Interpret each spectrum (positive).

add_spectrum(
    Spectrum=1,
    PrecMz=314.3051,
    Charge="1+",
    peak_list=[(86.0594, 3), (100.0760, 4, "C5H10NO+"), (296.2937, 100, "C19H38NO+ (H2O lost)"), (297.3015, 13), (314.3031, 61, "precursor")]
)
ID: C19H40NO2+; most likely C19H39NO2 as [M+H]+. No structure assigned. Confidence 0.90. It comes off at 4.1 min.

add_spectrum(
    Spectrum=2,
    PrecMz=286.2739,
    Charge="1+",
    peak_list=[(86.0628, 2), (100.0750, 2), (268.2624, 100, "C17H34NO+ (H2O lost)"), (269.2650, 17), (286.2728, 62, "precursor")]
)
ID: C17H36NO2+; most likely C17H35NO2 as [M+H]+. No structure assigned. Confidence 0.91. It comes off at 2.0 min.

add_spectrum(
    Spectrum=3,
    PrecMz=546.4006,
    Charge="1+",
    peak_list=[(71.0864, 4), (85.1010, 5, "C6H13+"), (85.1172, 2), (87.0422, 3), (88.0780, 14), (89.0594, 25), (90.0632, 3), (121.0694, 5), (127.1442, 4), (133.0857, 36), (165.0897, 9), (167.1042, 2), (177.1095, 27), (178.1128, 3), (195.1112, 4), (209.1173, 7, "C12H17O3+"), (221.1470, 3), (222.1460, 2), (247.2019, 6), (255.1242, 3), (271.1607, 3), (279.1585, 2), (291.2295, 25), (292.2283, 7, "C18H30NO2+"), (293.2407, 3), (315.1770, 8), (335.2600, 9), (336.2554, 4), (359.2119, 6), (391.7674, 2), (403.2321, 36, "C20H35O8+"), (404.2296, 5, "C19H34NO8+"), (529.3730, 73, "C29H53O8+ (NH3 lost)"), (530.3706, 21, "C28H52NO8+ (CH4 lost)"), (531.3729, 4), (546.4010, 100, "precursor")]
)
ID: The ion is C29H56NO8+. Confidence 0.99. It comes off at 5.8 min.

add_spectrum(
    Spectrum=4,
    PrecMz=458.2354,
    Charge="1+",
    peak_list=[(119.0850, 100, "C9H11+"), (120.0872, 8), (135.0804, 7), (173.0598, 2), (281.1368, 3), (306.1351, 2), (307.1297, 4), (415.2100, 7), (440.2109, 21), (441.2083, 79, "C21H28F3N4O3+ (NH3 lost)"), (442.2092, 28), (443.2135, 5)]
)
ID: Level 4: C21H31F3N5O3+. It comes off at 1.7 min.

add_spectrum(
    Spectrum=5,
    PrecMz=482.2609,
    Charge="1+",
    peak_list=[(81.0692, 4, "C6H9+"), (93.0701, 9, "C7H9+"), (95.0855, 5, "C7H11+"), (97.0282, 6, "C5H5O2+"), (107.0850, 9, "C8H11+"), (115.0389, 29, "C5H7O3+"), (133.0495, 66, "C5H9O4+"), (135.1165, 56), (136.1195, 7), (137.1322, 9), (145.0497, 13, "C6H9O4+"), (150.0766, 4, "C5H12NO4+"), (153.1273, 100, "C10H17O+"), (154.1303, 12), (155.1415, 6), (163.0602, 15, "C6H11O5+"), (171.0648, 42, "C8H11O4+"), (171.1377, 11, "C10H19O2+"), (195.0659, 17, "C10H11O4+"), (213.0761, 16, "C10H13O5+"), (217.1062, 5, "C10H17O5+"), (241.0713, 5, "C11H13O6+"), (259.0813, 16, "C11H15O7+"), (267.0868, 17), (267.1580, 11), (277.0912, 5, "C11H17O8+"), (285.0972, 7), (285.1697, 6, "C15H25O5+"), (295.1020, 32, "C11H19O9+"), (296.1042, 5), (297.0969, 5), (297.1717, 4), (303.1092, 7), (315.1791, 8, "C16H27O6+"), (333.1924, 8), (482.2592, 11, "precursor")]
)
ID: C21H40NO11+; most likely C21H36O11 as [M+NH4]+. No structure assigned. Confidence 0.93. It comes off at 0.4 min.

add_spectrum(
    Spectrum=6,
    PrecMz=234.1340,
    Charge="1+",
    peak_list=[(89.0601, 2), (111.0436, 7, "C6H7O2+"), (129.0540, 3), (155.0703, 12, "C8H11O3+ (C2H9NO2 lost)"), (173.0805, 33, "C8H13O4+ (C2H7NO lost)"), (199.0962, 4), (217.1069, 100, "C10H17O5+ (NH3 lost)"), (218.1111, 8), (234.1356, 3, "precursor")]
)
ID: The ion is C10H20NO5+. Confidence 1.00. It comes off at 0.5 min.

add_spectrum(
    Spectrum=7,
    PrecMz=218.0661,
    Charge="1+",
    peak_list=[(71.0907, 2), (99.0430, 3), (103.0765, 3), (107.0846, 2), (112.9706, 2), (123.1150, 3), (127.0375, 15), (137.0207, 6), (145.0514, 9), (147.1180, 2), (154.0901, 2), (155.0340, 100, "C7H7O4+ (CH5NO2 lost)"), (160.0934, 3), (173.0441, 31, "C7H9O5+ (CH3NO lost)"), (175.0816, 3), (183.0287, 6, "C8H7O5+ (H2O + NH3 lost)"), (183.1469, 2), (201.0373, 19), (218.0666, 28, "precursor")]
)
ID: The ion is C8H12NO6+. Confidence 0.98. It comes off at 0.4 min.

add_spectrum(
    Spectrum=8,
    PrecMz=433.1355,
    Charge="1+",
    peak_list=[(103.0391, 4), (127.0389, 100, "C6H7O3+"), (128.0415, 8), (145.0492, 14, "C6H9O4+"), (153.1266, 8, "C10H17O+"), (163.0599, 4, "C6H11O5+"), (187.0599, 3), (271.0818, 4), (289.0909, 4), (433.1340, 10, "precursor")]
)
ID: C18H25O12+; most likely C18H24O12 as [M+H]+. No structure assigned. Class: Saccharolipids. Confidence 0.93. It comes off at 0.4 min.
Chance of each structure for C18H24O12 [M+H]+: Licoagroside B, Cc1occc(=O)c1OC1OC(COC(=O)CC(C)(O)CC(=O)O)C(O)C(O)C1O: 0.30 | none of these: 0.70

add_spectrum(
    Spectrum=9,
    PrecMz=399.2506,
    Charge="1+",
    peak_list=[(101.0968, 22, "C6H13O+ from *CCOCCCC"), (102.1001, 3), (125.0004, 2, "C2H6O4P+"), (143.0114, 6), (199.0732, 82, "C6H16O5P+"), (200.0742, 5), (243.1015, 4), (296.2881, 3), (299.1612, 100, "C12H28O6P+ from *OP(=O)(OCCOCCCC)OCCOCCCC"), (300.1647, 16), (303.2974, 3), (364.2885, 2), (379.3167, 3), (399.2502, 69, "precursor")]
)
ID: C18H39O7P, seen as [M+H]+. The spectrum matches Tri(butoxyethyl)phosphate, CCCCOCCOP(=O)(OCCOCCCC)OCCOCCCC (MSI level 2). It comes off at 4.7 min.

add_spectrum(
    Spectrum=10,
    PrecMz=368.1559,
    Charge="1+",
    peak_list=[(83.0494, 22, "C5H7O+"), (84.0534, 3), (109.1023, 5), (113.0243, 3), (141.0175, 6, "C6H5O4+"), (153.1278, 5, "C10H17O+"), (155.1425, 2), (157.0852, 34, "C8H13O3+"), (158.0879, 2), (159.0282, 4, "C6H7O5+"), (159.1016, 12, "C8H15O3+"), (169.1211, 10, "C10H17O2+"), (170.1263, 3), (171.1385, 2), (175.0960, 100, "C8H15O4+"), (176.0993, 8), (177.1113, 15, "C8H17O4+"), (183.1484, 2), (259.0784, 2), (333.1150, 2)]
)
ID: C14H26NO10+; most likely C14H22O10 as [M+NH4]+. No structure assigned. Confidence 0.99. It comes off at 0.5 min.

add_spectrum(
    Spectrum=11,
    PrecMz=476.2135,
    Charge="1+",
    peak_list=[(85.0301, 4), (87.0445, 8, "C4H7O2+"), (89.0600, 9, "C4H9O2+"), (97.0289, 7, "C5H5O2+"), (115.0388, 42, "C5H7O3+"), (127.0382, 3), (133.0494, 100, "C5H9O4+"), (133.0844, 15), (134.0519, 6), (137.0596, 4, "C8H9O2+"), (145.0496, 11, "C6H9O4+"), (150.0758, 17, "C5H12NO4+"), (163.0601, 9, "C6H11O5+"), (165.0540, 5, "C9H9O3+"), (165.0904, 46, "C10H13O2+"), (166.0929, 5), (177.1126, 10, "C8H17O4+"), (189.0918, 5, "C12H13O2+"), (207.1026, 10), (219.1016, 7, "C13H15O3+"), (221.1381, 3), (231.1018, 3), (241.0719, 3), (259.0812, 16, "C11H15O7+"), (260.0865, 3), (261.1095, 5), (277.0912, 5, "C11H17O8+"), (295.1009, 21, "C11H19O9+"), (296.1051, 4), (312.1280, 3), (331.1536, 4, "C19H23O5+"), (343.1524, 11, "C20H23O5+"), (459.2799, 25), (460.2819, 6), (474.1079, 11), (476.2125, 10, "precursor")]
)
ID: C21H34NO11+; most likely C21H30O11 as [M+NH4]+. No structure assigned. Class: Organooxygen compounds. Confidence 0.91. It comes off at 0.5 min.
Chance of each structure for C21H30O11 [M+NH4]+: 2-Methoxy-4-allylphenyl 6-O-apio-furanosyl-glucopyranoside, C=CCc1ccc(OC2OC(COC3OCC(O)(CO)C3O)C(O)C(O)C2O)c(OC)c1: 0.50 | Gein, C=CCc1ccc(OC2OC(COC3OCC(O)C(O)C3O)C(O)C(O)C2O)c(OC)c1: 0.04 | none of these: 0.46

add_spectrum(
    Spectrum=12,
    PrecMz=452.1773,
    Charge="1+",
    peak_list=[(85.0272, 7), (87.0441, 11, "C4H7O2+"), (97.0285, 7, "C5H5O2+"), (105.0189, 5, "C3H5O4+"), (109.0303, 5), (115.0390, 47, "C5H7O3+"), (127.0402, 8), (133.0496, 100, "C5H9O4+"), (134.0530, 5), (141.0539, 32, "C7H9O3+"), (142.0572, 4), (145.0493, 14, "C6H9O4+"), (150.0753, 28, "C5H12NO4+"), (151.1472, 4, "C11H19+"), (153.1271, 7, "C10H17O+"), (163.0614, 7), (165.0549, 24, "C9H9O3+"), (169.1218, 22, "C10H17O2+"), (169.1578, 9, "C11H21O+"), (171.1733, 12, "C11H23O+"), (175.0948, 5), (183.0652, 9, "C9H11O4+"), (189.1829, 4), (205.0734, 4), (207.0656, 6, "C11H11O4+"), (219.0661, 4), (231.0526, 5), (237.0752, 29, "C12H13O5+"), (241.0715, 6, "C11H13O6+"), (249.0606, 7, "C9H13O8+"), (259.0803, 18, "C11H15O7+"), (267.0888, 12), (273.0966, 6, "C12H17O7+"), (277.0906, 7, "C11H17O8+"), (295.1025, 21, "C11H19O9+"), (452.1799, 12, "precursor")]
)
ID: The ion is C18H30NO12+. Confidence 1.00. It comes off at 0.5 min.

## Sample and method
Source given for the study: eudicotyledons
Acquired on: Maxis II q-TOF
Preparation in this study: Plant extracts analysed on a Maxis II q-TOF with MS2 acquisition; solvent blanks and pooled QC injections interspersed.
Study: Various plant parts
MassIVE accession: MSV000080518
